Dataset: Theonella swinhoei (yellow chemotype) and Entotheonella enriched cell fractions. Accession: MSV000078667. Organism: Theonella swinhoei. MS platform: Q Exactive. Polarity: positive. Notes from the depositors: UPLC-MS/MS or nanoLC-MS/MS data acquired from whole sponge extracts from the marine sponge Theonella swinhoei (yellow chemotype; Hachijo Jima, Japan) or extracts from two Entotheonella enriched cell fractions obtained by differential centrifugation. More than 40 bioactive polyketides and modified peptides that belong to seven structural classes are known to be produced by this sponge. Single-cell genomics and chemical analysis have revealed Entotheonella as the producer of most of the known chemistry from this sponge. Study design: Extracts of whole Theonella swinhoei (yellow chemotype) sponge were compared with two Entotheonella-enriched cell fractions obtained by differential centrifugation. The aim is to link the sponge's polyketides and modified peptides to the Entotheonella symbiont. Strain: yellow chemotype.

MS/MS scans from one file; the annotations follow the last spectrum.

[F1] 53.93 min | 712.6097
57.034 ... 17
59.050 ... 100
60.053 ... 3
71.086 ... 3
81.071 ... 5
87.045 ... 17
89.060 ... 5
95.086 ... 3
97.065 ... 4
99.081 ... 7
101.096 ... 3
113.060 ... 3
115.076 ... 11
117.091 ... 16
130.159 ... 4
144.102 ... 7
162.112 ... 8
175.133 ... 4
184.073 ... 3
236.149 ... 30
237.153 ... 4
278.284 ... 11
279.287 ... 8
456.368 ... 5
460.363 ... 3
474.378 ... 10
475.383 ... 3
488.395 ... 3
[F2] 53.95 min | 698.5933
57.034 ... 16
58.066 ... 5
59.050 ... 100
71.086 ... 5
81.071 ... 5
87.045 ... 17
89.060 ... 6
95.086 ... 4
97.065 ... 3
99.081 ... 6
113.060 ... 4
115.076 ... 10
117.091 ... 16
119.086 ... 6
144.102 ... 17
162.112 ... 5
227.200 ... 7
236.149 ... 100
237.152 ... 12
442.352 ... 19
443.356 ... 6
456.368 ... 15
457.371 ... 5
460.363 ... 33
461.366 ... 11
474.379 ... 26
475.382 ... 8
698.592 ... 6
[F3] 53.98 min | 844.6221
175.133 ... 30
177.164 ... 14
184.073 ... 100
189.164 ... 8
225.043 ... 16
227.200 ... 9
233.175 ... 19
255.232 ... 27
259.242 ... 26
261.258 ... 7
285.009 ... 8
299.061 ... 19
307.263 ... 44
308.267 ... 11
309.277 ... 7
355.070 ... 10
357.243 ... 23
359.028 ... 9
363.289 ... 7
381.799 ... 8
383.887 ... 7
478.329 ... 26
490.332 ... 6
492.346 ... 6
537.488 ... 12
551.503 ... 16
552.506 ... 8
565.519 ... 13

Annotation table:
F1 (712.6097): DGTS or DGTA betaine lipid; DGTS 32:0; C42H81NO7; [M+H]+. Only the total of carbons and double bonds is known.
Peak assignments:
  474.378 = C26H52NO6+
  456.368 = C26H50NO5+
  278.284 = C19H36N+
  236.149 = C10H22NO5+
  162.112 = C7H16NO3+
  144.102 = C7H14NO2+
  130.159 = C8H20N+
  117.091 = C6H13O2+
  115.076 = C6H11O2+
  99.081 = C6H11O+
  87.045 = C4H7O2+
  81.071 = C6H9+
  59.050 = C3H7O+
  57.034 = C3H5O+
F2 (698.5933): Level 3: DGTS 31:0 | C41H79NO7 | [M+H]+.
Peak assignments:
  698.592 = C41H80NO7+ (precursor)
  474.379 = C26H52NO6+
  460.363 = C25H50NO6+
  456.368 = C26H50NO5+
  442.352 = C25H48NO5+
  236.149 = C10H22NO5+
  227.200 = C14H27O2+
  162.112 = C7H16NO3+
  144.102 = C7H14NO2+
  119.086 = C9H11+
  117.091 = C6H13O2+
  115.076 = C6H11O2+
  113.060 = C6H9O2+
  99.081 = C6H11O+
  95.086 = C7H11+
  87.045 = C4H7O2+
  81.071 = C6H9+
  71.086 = C5H11+
  59.050 = C3H7O+
  58.066 = C3H8N+
  57.034 = C3H5O+
F3 (844.6221): [M+H]+ of PC O-42:8, C50H86NO7P (rule-based lipid annotation). Sum composition; the individual chains are not resolved.
Peak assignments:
  490.332 = C25H49NO6P+
  363.289 = C23H39O3+
  309.277 = C20H37O2+
  307.263 = C20H35O2+
  261.258 = C19H33+
  259.242 = C19H31+
  255.232 = C16H31O2+
  233.175 = C12H25O4+
  227.200 = C14H27O2+
  189.164 = C14H21+
  184.073 = C5H15NO4P+
  177.164 = C13H21+
  175.133 = C9H19O3+
